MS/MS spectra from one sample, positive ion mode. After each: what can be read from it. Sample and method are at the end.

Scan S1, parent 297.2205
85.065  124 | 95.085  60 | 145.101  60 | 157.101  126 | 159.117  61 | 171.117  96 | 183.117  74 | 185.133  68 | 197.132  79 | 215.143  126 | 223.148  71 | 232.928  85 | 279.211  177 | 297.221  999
Composition C21H29O+; not identified further. Class: Steroids and steroid derivatives. Estimated probability 0.99. Eluted at 241 s.
Peaks:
- 85.065 C5H9O+
- 95.085 C7H11+
- 145.101 C11H13+
- 157.101 C12H13+
- 159.117 C12H15+
- 171.117 C13H15+
- 183.117 C14H15+
- 185.133 C14H17+
- 197.132 C15H17+
- 215.143 C15H19O+ loss of C6H10
- 223.148 C17H19+ loss of C4H10O
- 279.211 C21H27+ loss of H2O
- 297.221 C21H29O+ (precursor)

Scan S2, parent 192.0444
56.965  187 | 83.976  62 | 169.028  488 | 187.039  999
Unknown. Eluted at 242 s.

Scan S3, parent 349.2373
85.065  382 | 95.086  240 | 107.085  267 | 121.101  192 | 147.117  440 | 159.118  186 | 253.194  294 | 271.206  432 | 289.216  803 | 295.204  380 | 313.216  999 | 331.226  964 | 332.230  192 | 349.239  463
Ion C21H33O4+, likely [M+H]+ of C21H32O4; structure open. Class: Steroids and steroid derivatives. Estimated probability 0.94. Eluted at 244 s.
Peaks:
- 85.065 C5H9O+
- 95.086 C7H11+
- 107.085 C8H11+
- 121.101 C9H13+
- 147.117 C11H15+
- 159.118 C12H15+
- 253.194 C19H25+ loss of C2H8O4
- 271.206 C19H27O+ loss of C2H6O3
- 289.216 C19H29O2+ loss of C2H4O2
- 295.204 C21H27O+ loss of 3 H2O
- 313.216 C21H29O2+ loss of 2 H2O
- 331.226 C21H31O3+ loss of H2O
- 349.239 C21H33O4+ (precursor)
Ranked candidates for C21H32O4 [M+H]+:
- CC(=O)C1(O)CCC2C3CCC4CC(O)CCC4(C)C3C(=O)CC21C (35%)
- CC(=O)C1CCC2C3CCC4CC(O)C(O)CC4(C)C3C(=O)CC12C (9%)
- Alfadolone, CC12CC(=O)C3C(CCC4CC(O)CCC43C)C1CCC2C(=O)CO (8%)
- CC(=O)C1CCC2C3CCC4CC(=O)C(O)(O)CC4(C)C3CCC12C (4%)
- CC(=O)C1CCC2C3CCC4CC5(O)CCC4(C)C3(O5)C(O)CC12C (3%)
- other (41%)

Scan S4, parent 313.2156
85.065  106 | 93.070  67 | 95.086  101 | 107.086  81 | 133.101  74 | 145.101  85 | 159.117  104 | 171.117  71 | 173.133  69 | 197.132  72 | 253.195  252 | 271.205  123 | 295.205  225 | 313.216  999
Composition C21H29O2+; not identified further. Estimated probability 1.00. Eluted at 245 s.
Peaks:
- 85.065 C5H9O+
- 93.070 C7H9+
- 95.086 C7H11+
- 107.086 C8H11+
- 133.101 C10H13+
- 145.101 C11H13+
- 159.117 C12H15+
- 171.117 C13H15+
- 173.133 C13H17+
- 197.132 C15H17+
- 253.195 C19H25+ loss of C2H4O2
- 271.205 C19H27O+ loss of C2H2O
- 295.205 C21H27O+ loss of H2O
- 313.216 C21H29O2+ (precursor)

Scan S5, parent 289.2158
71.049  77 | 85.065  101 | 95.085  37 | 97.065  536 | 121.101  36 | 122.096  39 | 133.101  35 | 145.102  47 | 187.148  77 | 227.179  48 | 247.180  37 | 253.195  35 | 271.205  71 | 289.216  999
Composition C19H29O2+; not identified further. Estimated probability 1.00. Eluted at 245 s.
Peaks:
- 71.049 C4H7O+
- 85.065 C5H9O+
- 95.085 C7H11+
- 97.065 C6H9O+
- 121.101 C9H13+
- 133.101 C10H13+
- 145.102 C11H13+
- 187.148 C14H19+
- 227.179 C17H23+ loss of C2H6O2
- 253.195 C19H25+ loss of 2 H2O
- 271.205 C19H27O+ loss of H2O
- 289.216 C19H29O2+ (precursor)

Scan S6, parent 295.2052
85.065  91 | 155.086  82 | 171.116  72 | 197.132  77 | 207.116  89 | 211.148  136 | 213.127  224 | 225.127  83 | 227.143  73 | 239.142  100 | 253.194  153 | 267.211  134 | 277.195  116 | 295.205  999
Composition C21H27O+; not identified further. Estimated probability 0.92. Eluted at 245 s.
Peaks:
- 85.065 C5H9O+
- 155.086 C12H11+
- 171.116 C13H15+
- 197.132 C15H17+ loss of C6H10O
- 207.116 C16H15+ loss of C5H12O
- 211.148 C16H19+ loss of C5H8O
- 213.127 C15H17O+ loss of C6H10
- 225.127 C16H17O+ loss of C5H10
- 227.143 C16H19O+ loss of C5H8
- 239.142 C17H19O+ loss of C4H8
- 267.211 C20H27+ loss of CO
- 277.195 C21H25+ loss of H2O
- 295.205 C21H27O+ (precursor)

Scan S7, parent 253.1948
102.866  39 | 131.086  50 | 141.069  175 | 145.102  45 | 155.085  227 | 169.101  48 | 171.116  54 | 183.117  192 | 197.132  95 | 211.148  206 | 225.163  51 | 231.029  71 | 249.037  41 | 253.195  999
Composition C19H25+; not identified further. Estimated probability 1.00. Eluted at 246 s.
Peaks:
- 131.086 C10H11+
- 141.069 C11H9+
- 145.102 C11H13+
- 155.085 C12H11+ loss of C7H14
- 169.101 C13H13+ loss of C6H12
- 171.116 C13H15+ loss of C6H10
- 183.117 C14H15+ loss of C5H10
- 197.132 C15H17+ loss of C4H8
- 211.148 C16H19+ loss of C3H6
- 225.163 C17H21+ loss of C2H4
- 253.195 C19H25+ (precursor)

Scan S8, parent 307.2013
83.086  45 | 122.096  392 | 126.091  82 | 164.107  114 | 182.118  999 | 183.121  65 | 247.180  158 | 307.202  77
Ion formula probably C17H27N2O3+. Estimated probability 0.51. Eluted at 247 s.
Peaks:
- 83.086 C6H11+
- 122.096 C8H12N+
- 126.091 C7H12NO+
- 164.107 C10H14NO+
- 182.118 C10H16NO2+
- 247.180 C15H23N2O+ loss of C2H4O2
- 307.202 C17H27N2O3+ (precursor)

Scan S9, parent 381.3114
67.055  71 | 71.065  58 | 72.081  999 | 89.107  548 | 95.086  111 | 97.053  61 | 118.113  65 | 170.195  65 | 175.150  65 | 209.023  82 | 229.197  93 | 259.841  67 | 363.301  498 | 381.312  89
Ion C22H41N2O3+, likely [M+H]+ of C22H40N2O3; structure open. Estimated probability 0.77. Eluted at 250 s.
Peaks:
- 67.055 C5H7+
- 72.081 C4H10N+
- 89.107 C4H13N2+
- 95.086 C7H11+
- 363.301 C22H39N2O2+ loss of H2O
- 381.312 C22H41N2O3+ (precursor)
Ranked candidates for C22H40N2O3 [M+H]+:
- CCCCCC(O)C=CC1CCC(=O)C1CCCCC(=O)NCCCCN (in silico) (11%)
- other (89%)

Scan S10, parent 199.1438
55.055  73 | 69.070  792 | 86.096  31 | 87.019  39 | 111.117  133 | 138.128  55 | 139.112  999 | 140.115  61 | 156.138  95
Composition C10H19N2O2+; not identified further. Estimated probability 1.00. Eluted at 251 s.
Peaks:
- 55.055 C4H7+
- 69.070 C5H9+
- 111.117 C8H15+ loss of C2H4N2O2
- 138.128 C9H16N+ loss of CH3NO2
- 139.112 C9H15O+ loss of CH4N2O
- 156.138 C9H18NO+ loss of HNCO

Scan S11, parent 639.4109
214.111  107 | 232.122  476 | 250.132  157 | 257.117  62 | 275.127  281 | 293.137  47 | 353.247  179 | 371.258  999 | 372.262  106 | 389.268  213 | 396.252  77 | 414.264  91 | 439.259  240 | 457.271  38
No confident match or formula. Eluted at 253 s.

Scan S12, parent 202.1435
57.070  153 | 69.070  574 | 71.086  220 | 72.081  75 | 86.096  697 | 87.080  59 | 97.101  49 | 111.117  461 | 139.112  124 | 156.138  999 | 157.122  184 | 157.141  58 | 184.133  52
Ion C10H20NO3+, likely [M+H]+ of C10H19NO3; structure open. Estimated probability 0.99. Eluted at 254 s.
Peaks:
- 57.070 C4H9+
- 69.070 C5H9+
- 71.086 C5H11+
- 72.081 C4H10N+
- 86.096 C5H12N+
- 87.080 C5H11O+
- 97.101 C7H13+
- 111.117 C8H15+ loss of C2H5NO3
- 139.112 C9H15O+ loss of CH5NO2
- 156.138 C9H18NO+ loss of CH2O2
- 157.122 C9H17O2+ loss of CH3NO
- 184.133 C10H18NO2+ loss of H2O

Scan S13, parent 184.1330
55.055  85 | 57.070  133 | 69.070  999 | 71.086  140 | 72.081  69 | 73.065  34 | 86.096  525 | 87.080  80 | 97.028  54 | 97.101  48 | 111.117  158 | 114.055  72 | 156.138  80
Composition C10H18NO2+; not identified further. Estimated probability 0.99. Eluted at 254 s.
Peaks:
- 55.055 C4H7+
- 57.070 C4H9+
- 69.070 C5H9+
- 71.086 C5H11+
- 72.081 C4H10N+
- 86.096 C5H12N+ loss of C5H6O2
- 87.080 C5H11O+ loss of C5H7NO
- 97.028 C5H5O2+ loss of C5H13N
- 97.101 C7H13+ loss of C3H5NO2
- 111.117 C8H15+ loss of C2H3NO2
- 114.055 C5H8NO2+ loss of C5H10
- 156.138 C9H18NO+ loss of CO

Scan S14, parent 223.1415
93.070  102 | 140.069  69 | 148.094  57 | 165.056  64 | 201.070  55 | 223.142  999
Unknown. Eluted at 254 s.

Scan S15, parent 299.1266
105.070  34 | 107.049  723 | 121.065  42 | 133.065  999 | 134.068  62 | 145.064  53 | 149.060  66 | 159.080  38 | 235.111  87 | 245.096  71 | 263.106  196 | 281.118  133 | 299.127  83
Putatively Enterolactone (C18H18O4, [M+H]+): O=C1OCC(Cc2cccc(O)c2)C1Cc1cccc(O)c1. Eluted at 255 s.
Peaks:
- 105.070 C8H9+
- 107.049 C7H7O+ (*Cc1cccc(O)c1)
- 121.065 C8H9O+
- 133.065 C9H9O+
- 145.064 C10H9O+
- 149.060 C9H9O2+
- 159.080 C11H11O+
- 235.111 C17H15O+ loss of CH2O2 + H2O
- 245.096 C18H13O+ loss of 3 H2O
- 263.106 C18H15O2+ loss of 2 H2O
- 281.118 C18H17O3+ loss of H2O
- 299.127 C18H19O4+ (precursor)

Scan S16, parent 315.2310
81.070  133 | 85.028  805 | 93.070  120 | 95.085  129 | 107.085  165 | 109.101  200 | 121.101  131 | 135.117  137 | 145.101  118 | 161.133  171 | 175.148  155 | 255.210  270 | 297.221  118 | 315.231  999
Ion formula probably C21H31O2+. Estimated probability 0.78. Eluted at 256 s.
Peaks:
- 81.070 C6H9+
- 85.028 C4H5O2+
- 93.070 C7H9+
- 95.085 C7H11+
- 107.085 C8H11+
- 109.101 C8H13+
- 121.101 C9H13+
- 135.117 C10H15+
- 145.101 C11H13+
- 161.133 C12H17+
- 175.148 C13H19+
- 255.210 C19H27+ loss of C2H4O2
- 297.221 C21H29O+ loss of H2O
- 315.231 C21H31O2+ (precursor)

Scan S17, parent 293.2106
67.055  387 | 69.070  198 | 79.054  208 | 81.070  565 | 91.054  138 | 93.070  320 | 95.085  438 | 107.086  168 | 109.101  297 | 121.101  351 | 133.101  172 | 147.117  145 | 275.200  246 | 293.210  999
Composition C18H29O3+; not identified further. Class: Fatty Acyls. Estimated probability 1.00. Eluted at 257 s.
Peaks:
- 67.055 C5H7+
- 69.070 C5H9+
- 79.054 C6H7+
- 81.070 C6H9+
- 91.054 C7H7+
- 93.070 C7H9+
- 95.085 C7H11+
- 107.086 C8H11+
- 109.101 C8H13+
- 121.101 C9H13+
- 133.101 C10H13+
- 147.117 C11H15+
- 275.200 C18H27O2+ loss of H2O
- 293.210 C18H29O3+ (precursor)

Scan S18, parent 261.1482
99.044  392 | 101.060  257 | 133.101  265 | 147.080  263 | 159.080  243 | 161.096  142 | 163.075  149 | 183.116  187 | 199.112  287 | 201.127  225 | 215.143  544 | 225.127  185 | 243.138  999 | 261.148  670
Ion C16H21O3+, likely [M+H]+ of C16H20O3; structure open. Estimated probability 0.81. Eluted at 257 s.
Peaks:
- 99.044 C5H7O2+
- 101.060 C5H9O2+
- 133.101 C10H13+
- 147.080 C10H11O+
- 159.080 C11H11O+
- 161.096 C11H13O+
- 163.075 C10H11O2+ loss of C6H10O
- 183.116 C14H15+ loss of C2H6O3
- 199.112 C14H15O+ loss of C2H6O2
- 201.127 C14H17O+ loss of C2H4O2
- 215.143 C15H19O+ loss of CH2O2
- 225.127 C16H17O+ loss of 2 H2O
- 243.138 C16H19O2+ loss of H2O
- 261.148 C16H21O3+ (precursor)
Ranked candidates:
- CC(O)C=CC1C=CC(=O)C1=CCCCCCC(=O)O as [M+H-H2O]+ (7%)
- CC=CCC1C=CC(=O)C1=CCC1CCCC(=O)O1 as [M+H]+ (5%)
- other (88%)

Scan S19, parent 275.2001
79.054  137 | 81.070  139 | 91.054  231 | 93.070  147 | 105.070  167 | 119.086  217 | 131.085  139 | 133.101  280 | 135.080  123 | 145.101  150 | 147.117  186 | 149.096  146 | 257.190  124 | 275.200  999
Composition C18H27O2+; not identified further. Class: Fatty Acyls. Estimated probability 1.00. Eluted at 258 s.
Peaks:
- 79.054 C6H7+
- 81.070 C6H9+
- 91.054 C7H7+
- 93.070 C7H9+
- 105.070 C8H9+
- 119.086 C9H11+
- 131.085 C10H11+
- 133.101 C10H13+
- 135.080 C9H11O+
- 145.101 C11H13+
- 147.117 C11H15+
- 149.096 C10H13O+
- 257.190 C18H25O+ loss of H2O
- 275.200 C18H27O2+ (precursor)

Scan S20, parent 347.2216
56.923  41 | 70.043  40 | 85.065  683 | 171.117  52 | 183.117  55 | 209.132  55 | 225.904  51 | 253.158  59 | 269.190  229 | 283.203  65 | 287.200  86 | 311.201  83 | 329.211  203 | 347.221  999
Ion C21H31O4+, likely [M+H]+ of C21H30O4; structure open. Class: Steroids and steroid derivatives. Estimated probability 0.94. Eluted at 261 s.
Peaks:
- 85.065 C5H9O+
- 171.117 C13H15+
- 183.117 C14H15+
- 253.158 C18H21O+ loss of C3H10O3
- 269.190 C19H25O+ loss of C2H6O3
- 287.200 C19H27O2+ loss of C2H4O2
- 311.201 C21H27O2+ loss of 2 H2O
- 329.211 C21H29O3+ loss of H2O
- 347.221 C21H31O4+ (precursor)
Ranked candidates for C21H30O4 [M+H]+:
- CC(=O)C1CCC2C3=CC(=O)C4CC(O)CCC4(C)C3C(O)CC12C (11%)
- CC(=O)C1CCC2C3=CC(=O)C4CC(O)C(O)CC4(C)C3CCC12C (6%)
- CC(=O)C1CCC2C3C(=O)C=C4CC(O)CCC4(C)C3C(O)CC12C (5%)
- CC(=O)C1CCC2C3CC(O)C4=CC(=O)CC(O)C4(C)C3CCC12C (4%)
- other (74%)

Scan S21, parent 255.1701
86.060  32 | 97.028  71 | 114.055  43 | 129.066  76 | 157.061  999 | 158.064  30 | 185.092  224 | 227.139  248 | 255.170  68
Ion C13H23N2O3+, likely [M+H]+ of C13H22N2O3; structure open. Estimated probability 0.97. Eluted at 264 s.
Peaks:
- 97.028 C5H5O2+
- 114.055 C5H8NO2+
- 129.066 C5H9N2O2+
- 157.061 C6H9N2O3+ loss of C7H14
- 185.092 C8H13N2O3+ loss of C5H10
- 227.139 C11H19N2O3+ loss of C2H4
- 255.170 C13H23N2O3+ (precursor)
Ranked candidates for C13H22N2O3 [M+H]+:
- 1,5-diethyl-5-pentan-2-yl-1,3-diazinane-2,4,6-trione, CCCC(C)C1(CC)C(=O)NC(=O)N(CC)C1=O (13%)
- 5,5-diethyl-1-pentan-3-yl-1,3-diazinane-2,4,6-trione, CCC(CC)N1C(=O)NC(=O)C(CC)(CC)C1=O (4%)
- other (83%)

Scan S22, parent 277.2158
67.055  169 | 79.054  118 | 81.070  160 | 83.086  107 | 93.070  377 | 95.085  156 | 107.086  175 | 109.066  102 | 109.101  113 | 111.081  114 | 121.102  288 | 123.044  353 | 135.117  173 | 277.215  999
Composition C18H29O2+; not identified further. Class: Fatty Acyls. Estimated probability 1.00. Eluted at 264 s.
Peaks:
- 67.055 C5H7+
- 79.054 C6H7+
- 81.070 C6H9+
- 83.086 C6H11+
- 93.070 C7H9+
- 95.085 C7H11+
- 107.086 C8H11+
- 109.066 C7H9O+
- 109.101 C8H13+
- 111.081 C7H11O+
- 121.102 C9H13+
- 123.044 C7H7O2+
- 135.117 C10H15+
- 277.215 C18H29O2+ (precursor)

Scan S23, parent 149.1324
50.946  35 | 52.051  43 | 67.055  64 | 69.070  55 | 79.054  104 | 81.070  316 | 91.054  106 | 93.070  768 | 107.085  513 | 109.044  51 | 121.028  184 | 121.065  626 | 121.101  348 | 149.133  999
Composition C11H17+; not identified further. Estimated probability 1.00. Eluted at 267 s.
Peaks:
- 67.055 C5H7+ loss of C6H10
- 69.070 C5H9+ loss of C6H8
- 79.054 C6H7+ loss of C5H10
- 81.070 C6H9+ loss of C5H8
- 91.054 C7H7+ loss of C4H10
- 93.070 C7H9+ loss of C4H8
- 107.085 C8H11+ loss of C3H6
- 121.101 C9H13+ loss of C2H4
- 149.133 C11H17+ (precursor)

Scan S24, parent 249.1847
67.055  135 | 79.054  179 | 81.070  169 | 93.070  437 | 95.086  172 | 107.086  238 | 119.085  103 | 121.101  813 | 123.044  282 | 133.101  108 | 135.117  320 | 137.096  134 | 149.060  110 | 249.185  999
Composition C16H25O2+; not identified further. Estimated probability 1.00. Eluted at 267 s.
Peaks:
- 67.055 C5H7+
- 79.054 C6H7+
- 81.070 C6H9+
- 93.070 C7H9+
- 95.086 C7H11+
- 107.086 C8H11+
- 119.085 C9H11+
- 121.101 C9H13+
- 123.044 C7H7O2+
- 133.101 C10H13+
- 135.117 C10H15+
- 137.096 C9H13O+
- 149.060 C9H9O2+
- 249.185 C16H25O2+ (precursor)

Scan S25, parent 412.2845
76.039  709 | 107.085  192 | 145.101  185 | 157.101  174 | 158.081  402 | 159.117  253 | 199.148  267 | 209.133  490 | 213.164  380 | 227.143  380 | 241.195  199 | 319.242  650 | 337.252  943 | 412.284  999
Composition C26H38NO3+; not identified further. Class: Steroids and steroid derivatives. Estimated probability 0.99. Eluted at 269 s.
Peaks:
- 76.039 C2H6NO2+
- 107.085 C8H11+
- 145.101 C11H13+
- 157.101 C12H13+
- 158.081 C7H12NO3+
- 159.117 C12H15+
- 199.148 C15H19+
- 209.133 C16H17+
- 213.164 C16H21+
- 227.143 C16H19O+
- 241.195 C18H25+
- 319.242 C24H31+ loss of C2H7NO3
- 337.252 C24H33O+ loss of C2H5NO2
- 412.284 C26H38NO3+ (precursor)

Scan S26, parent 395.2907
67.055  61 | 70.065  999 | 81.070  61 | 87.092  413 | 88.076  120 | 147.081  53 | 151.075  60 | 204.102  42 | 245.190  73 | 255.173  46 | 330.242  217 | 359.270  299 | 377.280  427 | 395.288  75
Ion C22H39N2O4+, likely [M+H]+ of C22H38N2O4; structure open. Estimated probability 0.83. Eluted at 270 s.
Peaks:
- 67.055 C5H7+
- 70.065 C4H8N+
- 81.070 C6H9+
- 87.092 C4H11N2+
- 88.076 C4H10NO+
- 147.081 C10H11O+
- 151.075 C9H11O2+
- 204.102 C12H14NO2+
- 245.190 C17H25O+
- 330.242 C21H32NO2+ loss of CH7NO2
- 359.270 C22H35N2O2+ loss of 2 H2O
- 377.280 C22H37N2O3+ loss of H2O
- 395.288 C22H39N2O4+ (precursor)

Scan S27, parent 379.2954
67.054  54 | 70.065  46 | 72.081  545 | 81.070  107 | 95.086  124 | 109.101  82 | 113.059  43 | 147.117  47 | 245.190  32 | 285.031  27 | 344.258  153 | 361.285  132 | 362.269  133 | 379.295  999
Ion C22H39N2O3+, likely [M+H]+ of C22H38N2O3; structure open. Estimated probability 0.81. Eluted at 272 s.
Peaks:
- 67.054 C5H7+
- 70.065 C4H8N+
- 72.081 C4H10N+
- 81.070 C6H9+
- 95.086 C7H11+
- 109.101 C8H13+
- 113.059 C6H9O2+
- 147.117 C11H15+
- 245.190 C17H25O+
- 344.258 C22H34NO2+ loss of H2O + NH3
- 361.285 C22H37N2O2+ loss of H2O
- 362.269 C22H36NO3+ loss of NH3
- 379.295 C22H39N2O3+ (precursor)

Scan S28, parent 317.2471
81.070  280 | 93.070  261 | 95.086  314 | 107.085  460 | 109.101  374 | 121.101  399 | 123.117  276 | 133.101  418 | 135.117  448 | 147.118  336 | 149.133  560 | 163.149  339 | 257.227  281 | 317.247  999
Composition C21H33O2+; not identified further. Estimated probability 1.00. Eluted at 272 s.
Peaks:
- 81.070 C6H9+
- 93.070 C7H9+
- 95.086 C7H11+
- 107.085 C8H11+
- 109.101 C8H13+
- 121.101 C9H13+
- 123.117 C9H15+
- 133.101 C10H13+
- 135.117 C10H15+
- 147.118 C11H15+
- 149.133 C11H17+
- 163.149 C12H19+
- 317.247 C21H33O2+ (precursor)

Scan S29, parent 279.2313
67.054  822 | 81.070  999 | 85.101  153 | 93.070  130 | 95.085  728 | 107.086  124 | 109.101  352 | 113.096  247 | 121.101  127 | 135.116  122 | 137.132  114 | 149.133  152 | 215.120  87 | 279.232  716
Composition C18H31O2+; not identified further. Class: Fatty Acyls. Estimated probability 1.00. Eluted at 275 s.
Peaks:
- 67.054 C5H7+
- 81.070 C6H9+
- 85.101 C6H13+
- 93.070 C7H9+
- 95.085 C7H11+
- 107.086 C8H11+
- 109.101 C8H13+
- 113.096 C7H13O+
- 121.101 C9H13+
- 135.116 C10H15+
- 137.132 C10H17+
- 279.232 C18H31O2+ (precursor)

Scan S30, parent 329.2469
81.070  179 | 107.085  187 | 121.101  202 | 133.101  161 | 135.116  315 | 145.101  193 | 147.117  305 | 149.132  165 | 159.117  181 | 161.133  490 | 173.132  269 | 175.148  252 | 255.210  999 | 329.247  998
Composition C22H33O2+; not identified further. Estimated probability 1.00. Eluted at 275 s.
Peaks:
- 81.070 C6H9+
- 107.085 C8H11+
- 121.101 C9H13+
- 133.101 C10H13+
- 135.116 C10H15+
- 145.101 C11H13+
- 147.117 C11H15+
- 149.132 C11H17+
- 159.117 C12H15+
- 161.133 C12H17+
- 173.132 C13H17+
- 175.148 C13H19+
- 255.210 C19H27+ loss of C3H6O2
- 329.247 C22H33O2+ (precursor)

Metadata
Organism: Rattus
Mass spectrometer: Q Exactive
Preparation in this study: Cecum samples analysed by C18 reversed-phase UHPLC on a Thermo Q Exactive, positive polarity LC-MS/MS, 5 uL injection.
Sample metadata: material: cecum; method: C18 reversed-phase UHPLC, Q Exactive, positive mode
Study: SEED - Rat Cecum
